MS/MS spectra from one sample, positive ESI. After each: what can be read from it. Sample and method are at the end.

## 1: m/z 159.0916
ABUNDANT (> 50 %): [119.0732 [C8H9N+•], 132.0809 [C9H10N+ (loss of HCN)], 134.9966, 159.0916 [C10H11N2+ precursor]]
LESS ABUNDANT (15–50 %): [56.9656, 98.9758, 105.0703 [C8H9+ (loss of C2H2N2)], 115.0544 [C9H7+ (loss of CH4N2)], 116.9862, 117.0578 [C8H7N+•], 118.0655 [C8H8N+ (loss of C2H3N)], 118.9677, 141.0746, 153.0070]
LOW ABUNDANCE (≤ 15 %): [56.0504 [C3H6N+], 84.0450, 141.0182, 142.0652 [C10H8N+ (loss of NH3)]]
Annotation?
C10H11N2+; most likely C10H10N2 as [M+H]+. No structure assigned. Confidence 0.91. Energy setting: 27.5.

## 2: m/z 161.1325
ABUNDANT (> 50 %): [105.0703 [C8H9+ (loss of C4H8)], 119.0858 [C9H11+ (loss of C3H6)]]
LESS ABUNDANT (15–50 %): [91.0548 [C7H7+ (loss of C5H10)], 133.1013 [C10H13+ (loss of C2H4)], 161.1325 [C12H17+ precursor]]
LOW ABUNDANCE (≤ 15 %): [55.0551 [C4H7+], 67.0550 [C5H7+ (loss of C7H10)], 69.0707 [C5H9+ (loss of C7H8)], 79.0549 [C6H7+ (loss of C6H10)], 81.0705 [C6H9+ (loss of C6H8)], 93.0704 [C7H9+ (loss of C5H8)], 103.0546 [C8H7+ (loss of C4H10)], 115.0544, 117.0703 [C9H9+ (loss of C3H8)], 131.0856 [C10H11+ (loss of C2H6)], 133.0650]
What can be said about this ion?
Ion formula C12H17+; adduct and structure open. Confidence 0.99. Energy setting: 27.5.

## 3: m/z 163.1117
ABUNDANT (> 50 %): [91.0548 [C7H7+ (loss of C4H8O)], 107.0495 [C7H7O+ (loss of C4H8)], 163.1117 [C11H15O+ precursor]]
LESS ABUNDANT (15–50 %): [79.0549 [C6H7+ (loss of C5H8O)], 93.0704 [C7H9+ (loss of C4H6O)], 95.0497 [C6H7O+ (loss of C5H8)], 107.0859 [C8H11+ (loss of C3H4O)], 119.0493 [C8H7O+ (loss of C3H8)], 135.0442, 136.0757, 148.0883 [C10H12O+•]]
LOW ABUNDANCE (≤ 15 %): [81.0705 [C6H9+ (loss of C5H6O)], 89.0391 [C7H5+ (loss of C4H10O)], 103.0547 [C8H7+ (loss of C3H8O)], 105.0702 [C8H9+ (loss of C3H6O)], 121.1014 [C9H13+ (loss of C2H2O)], 131.0493, 145.1011 [C11H13+ (loss of H2O)]]
Identity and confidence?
Ion formula C11H15O+; adduct and structure open. Confidence 1.00. Energy setting: 27.5.

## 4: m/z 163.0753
ABUNDANT (> 50 %): [163.0753 [C10H11O2+ precursor]]
LESS ABUNDANT (15–50 %): [79.0548 [C6H7+ (loss of C4H4O2)], 89.0391 [C7H5+ (loss of C3H6O2)], 95.0496 [C6H7O+ (loss of C4H4O)], 103.0546 [C8H7+ (loss of C2H4O2)], 105.0702 [C8H9+ (loss of C2H2O2)], 131.0492 [C9H7O+ (loss of CH4O)], 135.0440 [C8H7O2+ (loss of C2H4)]]
LOW ABUNDANCE (≤ 15 %): [53.0394 [C4H5+], 91.0547 [C7H7+ (loss of C3H4O2)], 93.0704 [C7H9+ (loss of C3H2O2)], 107.0495 [C7H7O+ (loss of C3H4O)], 107.0859 [C8H11+ (loss of C2O2)], 117.0337 [C8H5O+ (loss of C2H6O)], 121.1014, 133.0285 [C8H5O2+ (loss of C2H6)], 135.0804 [C9H11O+ (loss of CO)], 145.0284]
What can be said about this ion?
Ion formula C10H11O2+; adduct and structure open. Confidence 1.00. Energy setting: 27.5.

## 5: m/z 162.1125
ABUNDANT (> 50 %): [60.0816 [C3H10N+], 103.0394 [C4H7O3+ (loss of C3H9N)], 162.1125 [C7H16NO3+ precursor]]
LESS ABUNDANT (15–50 %): [84.0451 [C4H6NO+ (loss of C3H10O2)], 85.0291 [C4H5O2+ (loss of C3H11NO)], 89.0392, 102.0918 [C5H12NO+ (loss of C2H4O2)], 117.0338, 135.0441]
LOW ABUNDANCE (≤ 15 %): [56.9656, 57.0345 [C3H5O+], 79.0549 [C6H7+ (loss of CH9NO3)], 98.0605 [C5H8NO+ (loss of C2H8O2)], 98.9758, 102.0555 [C4H8NO2+ (loss of C3H8O)], 107.0495, 116.0709 [C5H10NO2+ (loss of C2H6O)], 145.0285]
Which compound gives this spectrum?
Ion formula C7H16NO3+; adduct and structure open. Confidence 1.00. Energy setting: 27.5.

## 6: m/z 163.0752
ABUNDANT (> 50 %): [163.0752 [C10H11O2+ precursor]]
LESS ABUNDANT (15–50 %): [79.0549 [C6H7+ (loss of C4H4O2)], 95.0496 [C6H7O+ (loss of C4H4O)], 103.0545 [C8H7+ (loss of C2H4O2)], 105.0702 [C8H9+ (loss of C2H2O2)], 133.0284 [C8H5O2+ (loss of C2H6)], 135.0440 [C8H7O2+ (loss of C2H4)]]
LOW ABUNDANCE (≤ 15 %): [53.0394 [C4H5+], 77.0392 [C6H5+ (loss of C4H6O2)], 91.0547 [C7H7+ (loss of C3H4O2)], 92.0261 [C6H4O+•], 105.0340 [C7H5O+ (loss of C3H6O)], 105.0450, 107.0495 [C7H7O+ (loss of C3H4O)], 107.0859 [C8H11+ (loss of C2O2)], 131.0492 [C9H7O+ (loss of CH4O)], 133.0648 [C9H9O+ (loss of CH2O)], 135.0804 [C9H11O+ (loss of CO)]]
Best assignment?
Ion formula C10H11O2+; adduct and structure open. Confidence 1.00. Energy setting: 27.5.

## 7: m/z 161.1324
ABUNDANT (> 50 %): [91.0547 [C7H7+ (loss of C5H10)], 105.0702 [C8H9+ (loss of C4H8)], 119.0857 [C9H11+ (loss of C3H6)], 161.1325 [C12H17+ precursor]]
LESS ABUNDANT (15–50 %): [67.0550 [C5H7+ (loss of C7H10)], 79.0549 [C6H7+ (loss of C6H10)], 81.0705 [C6H9+ (loss of C6H8)], 93.0704 [C7H9+ (loss of C5H8)], 117.0701 [C9H9+ (loss of C3H8)], 133.1012 [C10H13+ (loss of C2H4)]]
LOW ABUNDANCE (≤ 15 %): [55.0551 [C4H7+], 81.0342, 95.0860 [C7H11+ (loss of C5H6)], 115.0545, 128.0622, 133.0648, 143.0855, 146.0725]
Which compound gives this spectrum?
Ion formula C12H17+; adduct and structure open. Confidence 0.99. Energy setting: 27.5.

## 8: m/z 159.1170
ABUNDANT (> 50 %): [117.0702 [C9H9+ (loss of C3H6)], 131.0858 [C10H11+ (loss of C2H4)], 159.1170 [C12H15+ precursor]]
LESS ABUNDANT (15–50 %): [91.0549 [C7H7+ (loss of C5H8)], 105.0704 [C8H9+ (loss of C4H6)], 129.0701 [C10H9+ (loss of C2H6)], 130.0780 [C10H10+•]]
LOW ABUNDANCE (≤ 15 %): [67.0551 [C5H7+ (loss of C7H8)], 79.0550 [C6H7+ (loss of C6H8)], 81.0706 [C6H9+ (loss of C6H6)], 115.0546 [C9H7+ (loss of C3H8)], 116.0628, 119.0859 [C9H11+ (loss of C3H4)], 132.0891, 144.0934 [C11H12+•]]
Best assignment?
Ion formula C12H15+; adduct and structure open. Confidence 1.00. Energy setting: 27.5.

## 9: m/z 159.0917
ABUNDANT (> 50 %): [132.0808 [C9H10N+ (loss of HCN)], 159.0916 [C10H11N2+ precursor]]
LESS ABUNDANT (15–50 %): [115.0545 [C9H7+ (loss of CH4N2)], 116.9861, 117.0576 [C8H7N+•], 130.0652 [C9H8N+ (loss of CH3N)], 134.9966, 142.0652 [C10H8N+ (loss of NH3)]]
LOW ABUNDANCE (≤ 15 %): [56.9656, 98.9758, 118.0654 [C8H8N+ (loss of C2H3N)], 118.9676, 131.0683, 153.0069]
What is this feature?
Ion formula C10H11N2+; adduct and structure open. Confidence 1.00. Energy setting: 27.5.

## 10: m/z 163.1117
ABUNDANT (> 50 %): [93.0704 [C7H9+ (loss of C4H6O)], 107.0859 [C8H11+ (loss of C3H4O)], 135.1169 [C10H15+ (loss of CO)]]
LESS ABUNDANT (15–50 %): [69.0707 [C5H9+ (loss of C6H6O)], 79.0549 [C6H7+ (loss of C5H8O)], 91.0548 [C7H7+ (loss of C4H8O)], 95.0497 [C6H7O+ (loss of C5H8)], 103.0547 [C8H7+ (loss of C3H8O)], 105.0703 [C8H9+ (loss of C3H6O)], 119.0858 [C9H11+ (loss of C2H4O)], 121.1014 [C9H13+ (loss of C2H2O)], 131.0493, 135.0442, 145.1012 [C11H13+ (loss of H2O)], 163.1116 [C11H15O+ precursor]]
LOW ABUNDANCE (≤ 15 %): [81.0705 [C6H9+ (loss of C5H6O)], 89.0392 [C7H5+ (loss of C4H10O)], 107.0496 [C7H7O+ (loss of C4H8)]]
Best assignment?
Ion formula C11H15O+; adduct and structure open. Confidence 1.00. Energy setting: 27.5.

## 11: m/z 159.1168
ABUNDANT (> 50 %): [117.0701 [C9H9+ (loss of C3H6)], 131.0856 [C10H11+ (loss of C2H4)], 159.1168 [C12H15+ precursor]]
LESS ABUNDANT (15–50 %): [91.0548 [C7H7+ (loss of C5H8)], 105.0702 [C8H9+ (loss of C4H6)]]
LOW ABUNDANCE (≤ 15 %): [76.9337, 115.0544 [C9H7+ (loss of C3H8)], 117.9598, 119.0857 [C9H11+ (loss of C3H4)], 129.0700 [C10H9+ (loss of C2H6)], 130.0779, 144.0934 [C11H12+•]]
Identity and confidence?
Ion formula C12H15+; adduct and structure open. Confidence 1.00. Energy setting: 27.5.

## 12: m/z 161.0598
ABUNDANT (> 50 %): [105.0703 [C8H9+ (loss of C2O2)], 161.0598 [C10H9O2+ precursor]]
LESS ABUNDANT (15–50 %): [79.0549 [C6H7+ (loss of C4H2O2)], 103.0546 [C8H7+ (loss of C2H2O2)], 115.0546 [C9H7+ (loss of CH2O2)], 119.0858, 133.0649 [C9H9O+ (loss of CO)], 133.1012]
LOW ABUNDANCE (≤ 15 %): [55.0187 [C3H3O+], 91.0548 [C7H7+ (loss of C3H2O2)], 95.0497 [C6H7O+ (loss of C4H2O)], 118.0416 [C8H6O+•], 146.0729]
Annotation?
Ion formula C10H9O2+; adduct and structure open. Confidence 1.00. Energy setting: 27.5.
Structure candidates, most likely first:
2-Methoxycinnamic acid, COc1ccccc1C=CC(=O)O as [M+H-H2O]+ (0.35)
6-Methylcoumarin, Cc1ccc2oc(=O)ccc2c1 as [M+H]+ (0.03)
none of these (0.62)

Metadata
Species named by the depositors: Morus alba
Acquired on: Q Exactive
Project: Reference metabolome of Morus alba, several tissues, redundant spectra removed
